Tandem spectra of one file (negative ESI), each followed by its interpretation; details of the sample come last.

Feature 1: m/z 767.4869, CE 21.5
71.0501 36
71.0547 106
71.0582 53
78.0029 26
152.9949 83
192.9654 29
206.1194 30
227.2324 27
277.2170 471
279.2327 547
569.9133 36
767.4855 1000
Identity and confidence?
Lipid: PG 18:2_18:3 (C42H73O10P, [M-H]-). Chain lengths come from the fragments; sn-positions and double-bond positions are open. Observed at 586 s.
Annotated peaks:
71.0501 = C4H7O-
152.9949 = C3H6O5P-
277.2170 = C18H29O2-
279.2327 = C18H31O2-
767.4855 = C42H72O10P- (precursor)

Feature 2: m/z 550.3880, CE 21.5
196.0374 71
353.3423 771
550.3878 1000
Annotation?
lysophosphatidylethanolamine; LPE 23:0; C28H58NO7P; [M-H]-. Observed at 587 s.
Annotated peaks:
196.0374 = C5H11NO5P-
353.3423 = C23H45O2-
550.3878 = C28H57NO7P- (precursor)

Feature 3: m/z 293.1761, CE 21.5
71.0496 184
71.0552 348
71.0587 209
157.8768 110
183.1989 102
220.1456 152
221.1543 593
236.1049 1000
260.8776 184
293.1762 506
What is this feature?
Ion formula C17H25O4-; adduct and structure open. Estimated probability 0.95. Observed at 588 s.
Annotated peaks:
71.0496 = C4H7O-
221.1543 = C14H21O2- (loss of C3H4O2)
236.1049 = C13H16O4-•
293.1762 = C17H25O4- (precursor)

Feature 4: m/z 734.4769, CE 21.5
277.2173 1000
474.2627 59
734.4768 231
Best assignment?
C41H69NO8P-; most likely C41H70NO8P as [M-H]-. No structure assigned. Class: Glycerophospholipids. Estimated probability 1.00. Observed at 597 s.
Annotated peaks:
277.2173 = C18H29O2-
474.2627 = C23H41NO7P-
734.4768 = C41H69NO8P- (precursor)

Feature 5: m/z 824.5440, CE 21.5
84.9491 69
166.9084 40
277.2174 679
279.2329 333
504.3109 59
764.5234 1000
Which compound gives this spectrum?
Lipid: PC 18:2_18:3 (C44H78NO8P, [M+HCOO]-). Observed at 598 s.
Annotated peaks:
277.2174 = C18H29O2-
279.2329 = C18H31O2-
764.5234 = C43H75NO8P- (loss of C2H4O2)

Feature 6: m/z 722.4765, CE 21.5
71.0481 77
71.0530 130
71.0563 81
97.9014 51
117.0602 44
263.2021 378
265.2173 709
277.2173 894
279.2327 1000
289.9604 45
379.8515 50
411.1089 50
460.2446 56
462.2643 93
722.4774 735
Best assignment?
C40H69NO8P-; most likely C40H70NO8P as [M-H]-. No structure assigned. Class: Glycerophospholipids. Estimated probability 0.98. Observed at 600 s.
Annotated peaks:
263.2021 = C17H27O2-
265.2173 = C17H29O2-
277.2173 = C18H29O2-
279.2327 = C18H31O2-
722.4774 = C40H69NO8P- (precursor)

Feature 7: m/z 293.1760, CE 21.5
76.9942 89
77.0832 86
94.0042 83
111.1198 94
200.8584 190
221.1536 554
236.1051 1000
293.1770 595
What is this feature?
Ion formula C17H25O4-; adduct and structure open. Estimated probability 0.99. Observed at 602 s.
Annotated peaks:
236.1051 = C13H16O4-•
293.1770 = C17H25O4- (precursor)

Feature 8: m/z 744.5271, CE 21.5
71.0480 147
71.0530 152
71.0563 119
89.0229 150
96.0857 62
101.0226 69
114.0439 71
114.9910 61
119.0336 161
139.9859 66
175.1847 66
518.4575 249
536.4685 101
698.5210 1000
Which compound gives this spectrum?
Ion formula C40H74NO11-; adduct and structure open. Class: Sphingolipids. Estimated probability 0.98. Observed at 604 s.
Annotated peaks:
518.4575 = C33H60NO3-
536.4685 = C33H62NO4-
698.5210 = C39H72NO9- (loss of CH2O2)

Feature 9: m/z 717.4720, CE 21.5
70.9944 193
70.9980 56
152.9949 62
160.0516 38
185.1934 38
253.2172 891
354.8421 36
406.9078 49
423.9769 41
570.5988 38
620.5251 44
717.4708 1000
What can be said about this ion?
PG 16:1_16:1, C38H71O10P, [M-H]-; phosphatidylglycerol (or its isomer BMP) by its class-specific fragments. Chain lengths come from the fragments; sn-positions and double-bond positions are open. Observed at 604 s.
Annotated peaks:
152.9949 = C3H6O5P-
253.2172 = C16H29O2-
717.4708 = C38H70O10P- (precursor)

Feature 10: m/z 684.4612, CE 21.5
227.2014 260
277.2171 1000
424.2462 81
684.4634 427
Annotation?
C37H67NO8P-; most likely C37H68NO8P as [M-H]-. No structure assigned. Class: Glycerophospholipids. Estimated probability 0.99. Observed at 607 s.
Annotated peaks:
227.2014 = C14H27O2-
277.2171 = C18H29O2-
424.2462 = C19H39NO7P-
684.4634 = C37H67NO8P- (precursor)

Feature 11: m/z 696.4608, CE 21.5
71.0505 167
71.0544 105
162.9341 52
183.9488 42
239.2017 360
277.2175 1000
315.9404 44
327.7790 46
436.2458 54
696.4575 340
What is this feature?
Best ion formula, uncertain: C38H67NO8P-. Observed at 607 s.
Annotated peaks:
71.0505 = C4H7O-
239.2017 = C15H27O2-
277.2175 = C18H29O2-
436.2458 = C20H39NO7P-
696.4575 = C38H67NO8P- (precursor)

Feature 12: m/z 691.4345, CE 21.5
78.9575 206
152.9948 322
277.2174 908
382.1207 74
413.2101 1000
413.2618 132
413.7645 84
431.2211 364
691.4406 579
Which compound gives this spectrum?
PA 18:3_18:3, C39H65O8P, [M-H]-; phosphatidic acid by its class-specific fragments. Observed at 608 s.
Annotated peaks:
152.9948 = C3H6O5P-
277.2174 = C18H29O2-
413.2101 = C21H34O6P-
431.2211 = C21H36O7P-
691.4406 = C39H64O8P- (precursor)

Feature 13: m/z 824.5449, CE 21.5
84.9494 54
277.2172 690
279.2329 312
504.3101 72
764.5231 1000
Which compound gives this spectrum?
Lipid: PC 18:2_18:3 (C44H78NO8P, [M+HCOO]-). Observed at 608 s.
Annotated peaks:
277.2172 = C18H29O2-
279.2329 = C18H31O2-
504.3101 = C25H47NO7P-
764.5231 = C43H75NO8P- (loss of C2H4O2)

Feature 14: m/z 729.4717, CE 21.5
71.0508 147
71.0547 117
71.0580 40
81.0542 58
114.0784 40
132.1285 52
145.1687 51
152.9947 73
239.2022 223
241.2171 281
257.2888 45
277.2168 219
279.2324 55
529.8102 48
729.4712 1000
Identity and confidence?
Level 3: PG 15:0_18:3 | C39H71O10P | [M-H]-. Observed at 612 s.
Annotated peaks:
71.0508 = C4H7O-
239.2022 = C15H27O2-
241.2171 = C15H29O2-
277.2168 = C18H29O2-
279.2324 = C18H31O2-
729.4712 = C39H70O10P- (precursor)

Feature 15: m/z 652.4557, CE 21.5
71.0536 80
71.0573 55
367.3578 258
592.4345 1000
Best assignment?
[M+HCOO]- of LPC 24:0, C32H66NO7P (rule-based lipid annotation). Observed at 613 s.
Annotated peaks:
367.3578 = C24H47O2-
592.4345 = C31H63NO7P- (loss of C2H4O2)

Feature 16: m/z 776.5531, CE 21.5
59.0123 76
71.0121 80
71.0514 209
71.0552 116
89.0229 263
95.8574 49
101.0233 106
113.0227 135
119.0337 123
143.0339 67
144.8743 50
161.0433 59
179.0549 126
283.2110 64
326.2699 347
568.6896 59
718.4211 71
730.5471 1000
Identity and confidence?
Ion formula C41H78NO12-; adduct and structure open. Estimated probability 0.99. Observed at 615 s.
Annotated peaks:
326.2699 = C19H36NO3-
730.5471 = C40H76NO10- (loss of CH2O2)

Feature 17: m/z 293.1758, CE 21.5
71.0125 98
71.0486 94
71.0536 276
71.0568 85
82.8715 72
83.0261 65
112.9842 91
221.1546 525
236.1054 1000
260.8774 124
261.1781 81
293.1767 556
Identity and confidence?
Ion formula C17H25O4-; adduct and structure open. Estimated probability 0.95. Observed at 619 s.
Annotated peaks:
221.1546 = C14H21O2- (loss of C3H4O2)
236.1054 = C13H16O4-•
293.1767 = C17H25O4- (precursor)

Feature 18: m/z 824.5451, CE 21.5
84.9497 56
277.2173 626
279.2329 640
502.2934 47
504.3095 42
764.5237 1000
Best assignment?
Head-group and chain ions give phosphatidylcholine: PC 18:2_18:3, C44H78NO8P, [M+HCOO]-. Double-bond positions are not determined. Observed at 623 s.
Annotated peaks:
277.2173 = C18H29O2-
279.2329 = C18H31O2-
502.2934 = C25H45NO7P-
504.3095 = C25H47NO7P-
764.5237 = C43H75NO8P- (loss of C2H4O2)

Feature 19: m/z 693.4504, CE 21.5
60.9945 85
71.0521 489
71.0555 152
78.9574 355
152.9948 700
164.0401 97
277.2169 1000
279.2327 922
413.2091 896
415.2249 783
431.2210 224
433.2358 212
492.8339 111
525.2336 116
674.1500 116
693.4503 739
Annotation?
Lipid: PA 18:2_18:3 (C39H67O8P, [M-H]-). Observed at 627 s.
Annotated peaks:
152.9948 = C3H6O5P-
277.2169 = C18H29O2-
279.2327 = C18H31O2-
413.2091 = C21H34O6P-
415.2249 = C21H36O6P-
431.2210 = C21H36O7P-
433.2358 = C21H38O7P-
693.4503 = C39H66O8P- (precursor)

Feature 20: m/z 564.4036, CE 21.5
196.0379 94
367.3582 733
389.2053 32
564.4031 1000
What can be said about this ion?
Fragments are those of a lysophosphatidylethanolamine. Mass fits LPE 24:0, C29H60NO7P, as [M-H]-. Branching and the place of the chain on the backbone are not determined. Observed at 630 s.
Annotated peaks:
196.0379 = C5H11NO5P-
367.3582 = C24H47O2-
564.4031 = C29H59NO7P- (precursor)

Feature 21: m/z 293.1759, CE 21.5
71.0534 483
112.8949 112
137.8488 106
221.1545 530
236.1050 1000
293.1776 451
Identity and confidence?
Ion formula C17H25O4-; adduct and structure open. Estimated probability 0.91. Observed at 630 s.
Annotated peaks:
221.1545 = C14H21O2- (loss of C3H4O2)
236.1050 = C13H16O4-•
293.1776 = C17H25O4- (precursor)

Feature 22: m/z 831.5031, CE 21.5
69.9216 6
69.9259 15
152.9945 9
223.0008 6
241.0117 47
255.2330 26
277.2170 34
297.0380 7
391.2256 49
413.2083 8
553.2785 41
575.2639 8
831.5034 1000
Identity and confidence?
Fragments are those of a phosphatidylinositol. Mass fits PI 16:0_18:3, C43H77O13P, as [M-H]-. Observed at 631 s.
Annotated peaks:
223.0008 = C6H8O7P-
241.0117 = C6H10O8P-
255.2330 = C16H31O2-
277.2170 = C18H29O2-
297.0380 = C9H14O9P-
391.2256 = C19H36O6P-
553.2785 = C25H46O11P-
575.2639 = C27H44O11P-
831.5034 = C43H76O13P- (precursor)

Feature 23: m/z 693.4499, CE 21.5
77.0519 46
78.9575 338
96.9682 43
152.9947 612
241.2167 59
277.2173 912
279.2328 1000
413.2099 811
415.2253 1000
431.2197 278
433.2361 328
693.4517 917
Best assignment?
Head-group and chain ions give phosphatidic acid: PA 18:2_18:3, C39H67O8P, [M-H]-. Chain lengths come from the fragments; sn-positions and double-bond positions are open. Observed at 638 s.
Annotated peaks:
241.2167 = C15H29O2-
277.2173 = C18H29O2-
279.2328 = C18H31O2-
413.2099 = C21H34O6P-
415.2253 = C21H36O6P-
431.2197 = C21H36O7P-
433.2361 = C21H38O7P-
693.4517 = C39H66O8P- (precursor)

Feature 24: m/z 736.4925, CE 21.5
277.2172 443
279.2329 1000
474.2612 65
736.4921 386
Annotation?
phosphatidylethanolamine; PE 18:2_18:3; C41H72NO8P; [M-H]-. Observed at 641 s.
Annotated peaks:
277.2172 = C18H29O2-
279.2329 = C18H31O2-
474.2612 = C23H41NO7P-
736.4921 = C41H71NO8P- (precursor)

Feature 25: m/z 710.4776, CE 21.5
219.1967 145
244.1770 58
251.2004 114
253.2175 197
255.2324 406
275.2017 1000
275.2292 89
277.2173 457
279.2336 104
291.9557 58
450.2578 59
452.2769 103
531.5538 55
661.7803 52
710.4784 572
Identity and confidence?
C39H69NO8P-; most likely C39H70NO8P as [M-H]-. No structure assigned. Class: Glycerophospholipids. Estimated probability 0.97. Observed at 642 s.
Annotated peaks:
219.1967 = C12H27O3-
253.2175 = C16H29O2-
255.2324 = C16H31O2-
275.2017 = C18H27O2-
277.2173 = C18H29O2-
279.2336 = C18H31O2-
452.2769 = C21H43NO7P-
710.4784 = C39H69NO8P- (precursor)

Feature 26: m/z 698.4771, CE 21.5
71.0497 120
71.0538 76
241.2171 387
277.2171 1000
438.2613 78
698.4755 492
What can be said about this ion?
Best ion formula, uncertain: C38H69NO8P-. Observed at 643 s.
Annotated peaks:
71.0497 = C4H7O-
241.2171 = C15H29O2-
277.2171 = C18H29O2-
438.2613 = C20H41NO7P-
698.4755 = C38H69NO8P- (precursor)

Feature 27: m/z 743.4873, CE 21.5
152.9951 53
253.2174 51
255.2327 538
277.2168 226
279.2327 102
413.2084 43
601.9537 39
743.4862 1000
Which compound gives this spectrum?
Level 3: PG 16:0_18:3 | C40H73O10P | [M-H]-. Observed at 644 s.
Annotated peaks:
152.9951 = C3H6O5P-
253.2174 = C16H29O2-
255.2327 = C16H31O2-
277.2168 = C18H29O2-
279.2327 = C18H31O2-
743.4862 = C40H72O10P- (precursor)

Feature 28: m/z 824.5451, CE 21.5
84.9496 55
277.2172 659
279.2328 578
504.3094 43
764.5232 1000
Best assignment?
Level 3: PC 18:2_18:3 | C44H78NO8P | [M+HCOO]-. Double-bond positions are not determined. Observed at 645 s.
Annotated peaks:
277.2172 = C18H29O2-
279.2328 = C18H31O2-
504.3094 = C25H47NO7P-
764.5232 = C43H75NO8P- (loss of C2H4O2)

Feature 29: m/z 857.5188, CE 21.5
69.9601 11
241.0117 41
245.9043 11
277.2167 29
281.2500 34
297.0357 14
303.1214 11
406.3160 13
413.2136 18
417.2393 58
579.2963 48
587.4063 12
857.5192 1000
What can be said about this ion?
phosphatidylinositol; PI 18:1_18:3; C45H79O13P; [M-H]-. Observed at 651 s.
Annotated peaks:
241.0117 = C6H10O8P-
277.2167 = C18H29O2-
303.1214 = C10H24O8P-
587.4063 = C32H60O7P-
857.5192 = C45H78O13P- (precursor)

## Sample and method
Organism: Solanum lycopersicum
Instrument: Thermo Q Exactive Plus Orbitrap
This injection: extract: isopropanol/chloroform/methanol lipid extraction; strain: Moneymaker; treatment: control (no waterlogging); method: C30 reversed phase, negative mode; material: roots; chromatography: Reversed phase; Thermo Accucore C30 (150 x 2.1mm,2.6um)
Project: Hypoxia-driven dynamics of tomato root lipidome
